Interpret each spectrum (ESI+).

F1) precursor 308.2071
strong (>30%): 215.1280 [C11H19O4+ (C3H11NO2 lost)]
medium (5-30%): 273.1698 [C14H25O5+ (H2O + NH3 lost)] 197.1173 [C11H17O3+] 199.1329 [C11H19O3+] 103.0754 [C5H11O2+] 229.1436 [C12H21O4+ (C2H9NO2 lost)] 125.0961 [C8H13O+] 291.1804 [C14H27O6+ (NH3 lost)] 97.1012 [C7H13+]
weak (<5%): 99.0441 [C5H7O2+]
Assignment: Ion C14H30NO6+, likely [M+NH4]+ of C14H26O6; structure open. Likely class: Hydroxy acids and derivatives. tR 7.1 min.
Chance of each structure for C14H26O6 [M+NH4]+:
0.13 COCCOCCOC(=O)CCCCCCCC(=O)O (in silico)
0.87 none of these

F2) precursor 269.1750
strong (>30%): 99.0442 [C5H7O2+] 233.1539 [C15H21O2+ (2 H2O lost)]
medium (5-30%): 251.1646 [C15H23O3+ (H2O lost)] 191.1432 [C13H19O+ (C2H6O3 lost)] 173.1327 [C13H17+ (C2H8O4 lost)] 219.1383 [C14H19O2+ (CH6O2 lost)] 133.1014 [C10H13+] 109.1013 [C8H13+] 237.1487 [C14H21O3+ (CH4O lost)] 107.0856 [C8H11+]
Assignment: Ion formula C15H25O4+; adduct and structure open. tR 7.2 min.

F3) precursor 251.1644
strong (>30%): 251.1633 [C15H23O3+ precursor] 233.1537 [C15H21O2+ (H2O lost)] 99.0441 [C5H7O2+] 109.1013 [C8H13+] 191.1431 [C13H19O+ (C2H4O2 lost)] 173.1326 [C13H17+ (C2H6O3 lost)] 133.1012 [C10H13+] 175.1119 [C12H15O+ (C3H8O2 lost)] 131.0856 [C10H11+] 107.0856 [C8H11+]
Assignment: Ion formula C15H23O3+; adduct and structure open. tR 7.1 min.

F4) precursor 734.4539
strong (>30%): 99.0442 [C5H7O2+] 89.0599 [C4H9O2+] 133.0861 [C6H13O3+]
medium (5-30%): 117.0547 [C5H9O3+] 87.0442 [C4H7O2+] 177.1124 [C8H17O4+] 99.0806 [C6H11O+]
weak (<5%): 161.0809 143.1069 113.0961
Assignment: Ion C33H68NO16+, likely [M+NH4]+ of C33H64O16; structure open. tR 7.2 min.

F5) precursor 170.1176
strong (>30%): 86.0966 [C5H12N+ (C4H4O2 lost)] 128.1071 [C7H14NO+ (C2H2O lost)]
medium (5-30%): 170.1176 [C9H16NO2+ precursor] 128.0708 [C6H10NO2+ (C3H6 lost)]
weak (<5%): 152.0704 107.0856 [C8H11+ (CH5NO2 lost)] 125.0964 [C8H13O+ (CH3NO lost)] 97.1012 111.0445 110.0605
Assignment: Ion formula C9H16NO2+; adduct and structure open. Possibly formed in the source. tR 7.1 min.

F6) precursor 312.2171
strong (>30%): 140.1071 [C8H14NO+] 158.1178 [C8H16NO2+]
medium (5-30%): 95.0856 [C7H11+] 154.1228 [C9H16NO+] 109.1013 [C8H13+] 97.1013 [C7H13+] 172.1334 [C9H18NO2+]
weak (<5%): 123.0804
Assignment: Ion formula C17H30NO4+; adduct and structure open. tR 7.3 min.

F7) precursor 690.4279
strong (>30%): 99.0442 [C5H7O2+] 89.0598 [C4H9O2+]
medium (5-30%): 133.0861 [C6H13O3+] 117.0547 [C5H9O3+] 177.1123 [C8H17O4+] 87.0442 [C4H7O2+] 99.0805 [C6H11O+]
weak (<5%): 161.0814 81.0700 113.0961
Assignment: Ion C31H64NO15+, likely [M+NH4]+ of C31H60O15; structure open. Likely class: Organooxygen compounds. tR 7.1 min.
Chance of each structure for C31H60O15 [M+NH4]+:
0.19 C#CCOCCOCCOCCOCCOCCOCCOCCOCCOCCOCCOCCOCCOCCOCCO
0.06 C=CC(=O)OCCOCCOCCOCCOCCOCCOCCOCCOCCOCCOCCOCCOCCOCC
0.75 none of these

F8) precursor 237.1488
strong (>30%): 111.0441 [C6H7O2+] 219.1382 [C14H19O2+ (H2O lost)] 237.1481 [C14H21O3+ precursor]
medium (5-30%): 159.1170 [C12H15+ (C2H6O3 lost)] 121.1013 [C9H13+] 119.0856 [C9H11+] 81.0701 [C6H9+] 133.1013 [C10H13+] 179.1067 [C11H15O2+ (C3H6O lost)] 177.1274 [C12H17O+ (C2H4O2 lost)]
Assignment: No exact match. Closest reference: 7-methylidene-10-oxo-4-propan-2-ylundec-5-enoic acid, C=C(C=CC(CCC(=O)O)C(C)C)CCC(C)=O ([M+H]+ 253.1798), shifted by -16.0313 (-CH4). That gives C14H20O3 ([M+H]+). The scaffold is a hypothesis. tR 7.1 min.

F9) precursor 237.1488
strong (>30%): 111.0441 [C6H7O2+] 192.1465
medium (5-30%): 159.1170 [C12H15+ (C2H6O3 lost)] 121.1012 [C9H13+] 219.1382 [C14H19O2+ (H2O lost)] 83.0493 [C5H7O+] 119.0856 [C9H11+] 179.1068 [C11H15O2+ (C3H6O lost)] 237.1485 [C14H21O3+ precursor] 191.1431 [C13H19O+ (CH2O2 lost)]
Assignment: Ion formula C14H21O3+; adduct and structure open. Possibly formed in the source. tR 7.0 min.

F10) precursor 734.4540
strong (>30%): 99.0442 [C5H7O2+] 89.0598 [C4H9O2+] 133.0861 [C6H13O3+]
medium (5-30%): 99.0805 [C6H11O+] 87.0442 [C4H7O2+] 177.1121 [C8H17O4+] 81.0701 [C6H9+] 143.0703 [C7H11O3+]
weak (<5%): 143.1069 [C8H15O2+] 117.0547 [C5H9O3+]
Assignment: Ion C33H68NO16+, likely [M+NH4]+ of C33H64O16; structure open. tR 7.0 min.

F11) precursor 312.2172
strong (>30%): 140.1071 [C8H14NO+] 154.1228 [C9H16NO+] 158.1178 [C8H16NO2+] 172.1334 [C9H18NO2+]
medium (5-30%): 95.0856 [C7H11+] 109.1013 [C8H13+] 97.1014 [C7H13+]
weak (<5%): 294.2074 [C17H28NO3+ (H2O lost)] 123.0805 [C8H11O+] 81.0701
Assignment: Ion formula C17H30NO4+; adduct and structure open. tR 7.2 min.

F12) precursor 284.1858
strong (>30%): 112.0758 130.0864
medium (5-30%): 109.1013 [C8H13+] 113.0598 [C6H9O2+] 163.0755 249.1488 [C15H21O3+ (H2O + NH3 lost)] 267.1592 [C15H23O4+ (NH3 lost)]
weak (<5%): 165.0911 [C10H13O2+] 95.0493 [C6H7O+] 123.0806
Assignment: Ion formula C15H26NO4+; adduct and structure open. tR 7.3 min.

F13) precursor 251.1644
strong (>30%): 233.1539 [C15H21O2+ (H2O lost)] 251.1641 [C15H23O3+ precursor]
medium (5-30%): 191.1432 [C13H19O+ (C2H4O2 lost)] 189.1275 [C13H17O+ (C2H6O2 lost)] 133.1013 [C10H13+] 173.1327 [C13H17+ (C2H6O3 lost)] 99.0426 109.0997 175.1120 [C12H15O+ (C3H8O2 lost)] 107.0841
Assignment: Ion formula C15H23O3+; adduct and structure open. tR 7.2 min.

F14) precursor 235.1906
strong (>30%): 103.0754 [C5H11O2+] 101.0962 [C6H13O+] 87.0806 [C5H11O+] 159.1381 [C9H19O2+ (C3H8O2 lost)] 83.0857 [C6H11+] 115.1119 [C7H15O+]
medium (5-30%): 217.1592 175.1120 159.1178 177.1275
Assignment: Ion C12H27O4+, likely [M+H]+ of C12H26O4; structure open. Likely class: Organooxygen compounds. tR 7.1 min.

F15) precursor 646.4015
strong (>30%): 99.0442 [C5H7O2+] 89.0598 [C4H9O2+]
medium (5-30%): 133.0860 [C6H13O3+] 117.0547 [C5H9O3+] 87.0442 [C4H7O2+] 177.1123 [C8H17O4+]
weak (<5%): 99.0806 [C6H11O+] 161.0811 629.3751 81.0701
Assignment: Ion C29H60NO14+, likely [M+NH4]+ of C29H56O14; structure open. Likely class: Carboxylic acids and derivatives. tR 7.0 min.
Chance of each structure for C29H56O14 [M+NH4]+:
0.21 C#CCOCCOCCOCCOCCOCCOCCOCCOCCOCCOCCOCCOCCOCCO
0.79 none of these

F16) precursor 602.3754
strong (>30%): 99.0442 [C5H7O2+]
medium (5-30%): 89.0598 [C4H9O2+] 133.0860 [C6H13O3+] 117.0547 [C5H9O3+] 87.0442 [C4H7O2+]
weak (<5%): 99.0805 [C6H11O+] 177.1124 [C8H17O4+] 161.0811 [C7H13O4+] 585.3478 81.0701
Assignment: Ion C27H56NO13+, likely [M+NH4]+ of C27H52O13; structure open. tR 7.0 min.

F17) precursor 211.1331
strong (>30%): 149.0599 [C9H9O2+ (C3H10O lost)] 147.1169 [C11H15+ (CH2O2 + H2O lost)] 151.1119 [C10H15O+ (C2H4O2 lost)] 105.0336 [C7H5O+] 81.0701 [C6H9+] 119.0857 [C9H11+ (C3H8O3 lost)] 105.0700 [C8H9+] 175.1120 [C12H15O+ (2 H2O lost)] 123.1169 [C9H15+ (C3H4O3 lost)] 107.0856 [C8H11+]
Assignment: Ion formula C12H19O3+; adduct and structure open. tR 7.0 min.

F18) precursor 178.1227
strong (>30%): 178.1228 [C11H16NO+ precursor] 119.0493 [C8H7O+ (C3H9N lost)]
medium (5-30%): 105.0336 [C7H5O+ (C4H11N lost)] 86.0602 [C4H8NO+ (C7H8 lost)]
weak (<5%): 109.0649 91.0543 136.0758
Assignment: Ion C11H16NO+, likely [M+H]+ of C11H15NO; structure open. Likely class: Benzene and substituted derivatives. tR 7.0 min.

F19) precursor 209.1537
strong (>30%): 125.0962 [C8H13O+ (C5H8O lost)] 99.0805 [C6H11O+] 133.1013 [C10H13+ (C3H8O2 lost)] 151.1119 [C10H15O+ (C3H6O lost)] 93.0700 [C7H9+] 99.0442 [C5H7O2+] 119.0857 [C9H11+ (C4H10O2 lost)] 173.1327 [C13H17+ (2 H2O lost)] 131.0856 [C10H11+ (C3H10O2 lost)] 105.0700 [C8H9+]
Assignment: Ion formula C13H21O2+; adduct and structure open. tR 7.1 min.

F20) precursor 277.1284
strong (>30%): 157.0496 [C7H9O4+]
medium (5-30%): 133.0495 [C5H9O4+] 129.0182 [C5H5O4+] 105.0183 [C3H5O4+]
weak (<5%): 139.0026 115.0389 [C5H7O3+] 203.0914 [C9H15O5+ (C3H6O2 lost)] 157.0152
Assignment: Putatively Triethyl citrate (C12H20O7, [M+H]+): CCOC(=O)CC(O)(CC(=O)OCC)C(=O)OCC. (Organic acids and derivatives > Carboxylic acids and derivatives). tR 6.9 min.

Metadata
Source given for the study: environmental samples
Acquired on: Q Exactive
Study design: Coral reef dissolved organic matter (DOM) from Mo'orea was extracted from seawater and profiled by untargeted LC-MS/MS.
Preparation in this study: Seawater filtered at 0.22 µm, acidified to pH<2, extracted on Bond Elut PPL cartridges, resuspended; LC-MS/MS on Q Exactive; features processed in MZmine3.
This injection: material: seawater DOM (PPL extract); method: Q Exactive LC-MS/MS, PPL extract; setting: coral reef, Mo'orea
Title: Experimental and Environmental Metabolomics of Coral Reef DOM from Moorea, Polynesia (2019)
